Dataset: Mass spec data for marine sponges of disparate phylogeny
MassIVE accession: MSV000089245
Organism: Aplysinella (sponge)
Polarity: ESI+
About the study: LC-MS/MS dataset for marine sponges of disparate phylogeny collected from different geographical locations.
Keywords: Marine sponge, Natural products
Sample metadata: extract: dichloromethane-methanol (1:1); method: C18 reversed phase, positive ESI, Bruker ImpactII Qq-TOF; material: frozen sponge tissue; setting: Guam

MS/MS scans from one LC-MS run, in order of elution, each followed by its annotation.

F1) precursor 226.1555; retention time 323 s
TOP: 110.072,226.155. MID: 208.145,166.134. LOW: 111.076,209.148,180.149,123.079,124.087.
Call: Ion C11H20N3O2+, likely [M+H]+ of C11H19N3O2; structure open.
Peaks: 226.155 C11H20N3O2+ precursor; 208.145 C11H18N3O+; 166.134 C9H16N3+; 110.072 C5H8N3+

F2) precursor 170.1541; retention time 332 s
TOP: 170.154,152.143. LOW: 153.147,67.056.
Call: The ion is C10H20NO+. Possibly formed in the source.
Peaks: 170.154 C10H20NO+ precursor; 152.143 C10H18N+

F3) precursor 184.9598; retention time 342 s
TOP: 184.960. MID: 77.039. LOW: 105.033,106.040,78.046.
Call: Ion C7H6BrO+, likely [M+H]+ of C7H5BrO; structure open.
Candidates for C7H5BrO [M+H]+, with the chance of each: 2-bromocyclohepta-2,4,6-trien-1-one, O=c1cccccc1Br 0.21; 3-bromocyclohepta-2,4,6-trien-1-one, O=c1ccccc(Br)c1 0.07; not listed 0.72
Peaks: 184.960 C7H6BrO+ precursor; 105.033 C7H5O+; 77.039 C6H5+

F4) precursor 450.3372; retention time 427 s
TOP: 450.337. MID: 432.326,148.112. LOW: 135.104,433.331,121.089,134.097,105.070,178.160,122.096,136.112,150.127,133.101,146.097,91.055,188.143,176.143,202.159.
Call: Ion formula probably C30H44NO2+.
Peaks: 450.337 C30H44NO2+ precursor; 432.326 C30H42NO+; 202.159 C14H20N+; 188.143 C13H18N+; 178.160 C12H20N+; 176.143 C12H18N+; 150.127 C10H16N+; 148.112 C10H14N+; 146.097 C10H12N+; 136.112 C9H14N+; 134.097 C9H12N+; 133.101 C10H13+; 122.096 C8H12N+; 105.070 C8H9+; 91.055 C7H7+

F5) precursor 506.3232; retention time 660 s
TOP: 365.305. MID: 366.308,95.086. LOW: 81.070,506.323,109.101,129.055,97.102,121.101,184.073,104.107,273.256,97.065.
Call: Fragments are those of a lysophosphatidylethanolamine. Mass fits LPE 20:2, C25H48NO7P, as [M+H]+.
Peaks: 506.323 C25H49NO7P+ precursor; 365.305 C23H41O3+; 273.256 C20H33+; 129.055 C6H9O3+; 121.101 C9H13+; 109.101 C8H13+; 97.102 C7H13+; 97.065 C6H9O+; 95.086 C7H11+; 81.070 C6H9+

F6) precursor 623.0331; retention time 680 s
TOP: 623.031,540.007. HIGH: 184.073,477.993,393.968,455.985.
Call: No confident match or formula.

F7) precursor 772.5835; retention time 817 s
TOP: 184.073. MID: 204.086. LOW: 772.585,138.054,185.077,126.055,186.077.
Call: The ion is C43H83NO8P+.
Peaks: 772.585 C43H83NO8P+ precursor; 204.086 C8H14NO5+; 184.073 C5H15NO4P+; 138.054 C7H8NO2+; 126.055 C6H8NO2+

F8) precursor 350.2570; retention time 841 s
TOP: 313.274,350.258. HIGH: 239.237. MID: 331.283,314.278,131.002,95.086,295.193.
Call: No annotation.

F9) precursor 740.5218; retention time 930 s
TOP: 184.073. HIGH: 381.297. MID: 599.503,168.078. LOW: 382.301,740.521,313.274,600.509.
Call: The ion is C41H75NO8P+. Class: Glycerophospholipids.
Peaks: 740.521 C41H75NO8P+ precursor; 599.503 C39H67O4+; 381.297 C23H41O4+; 313.274 C19H37O3+; 184.073 C5H15NO4P+; 168.078 C5H15NO3P+

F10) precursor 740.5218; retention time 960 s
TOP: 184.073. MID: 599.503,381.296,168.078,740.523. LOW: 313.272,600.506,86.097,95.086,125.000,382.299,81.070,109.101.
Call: The ion is C41H75NO8P+. Class: Glycerophospholipids.
Peaks: 740.523 C41H75NO8P+ precursor; 599.503 C39H67O4+; 313.272 C19H37O3+; 184.073 C5H15NO4P+; 168.078 C5H15NO3P+; 95.086 C7H11+; 86.097 C5H12N+

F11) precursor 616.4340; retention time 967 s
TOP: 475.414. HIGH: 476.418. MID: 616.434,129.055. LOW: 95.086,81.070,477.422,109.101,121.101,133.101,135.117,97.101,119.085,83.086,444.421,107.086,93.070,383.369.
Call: The ion is C33H63NO7P+.
Peaks: 616.434 C33H63NO7P+ precursor; 475.414 C31H55O3+; 135.117 C10H15+; 133.101 C10H13+; 129.055 C6H9O3+; 121.101 C9H13+; 109.101 C8H13+; 95.086 C7H11+; 81.070 C6H9+

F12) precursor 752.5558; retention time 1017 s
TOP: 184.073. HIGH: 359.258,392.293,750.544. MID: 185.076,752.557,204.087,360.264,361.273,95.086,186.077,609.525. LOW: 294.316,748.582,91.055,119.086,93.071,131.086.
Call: The ion is C43H79NO7P+. Class: Glycerophospholipids.
Peaks: 752.557 C43H79NO7P+ precursor; 361.273 C23H37O3+; 359.258 C23H35O3+; 294.316 C20H40N+; 184.073 C5H15NO4P+; 131.086 C10H11+; 119.086 C9H11+; 95.086 C7H11+; 93.071 C7H9+; 91.055 C7H7+
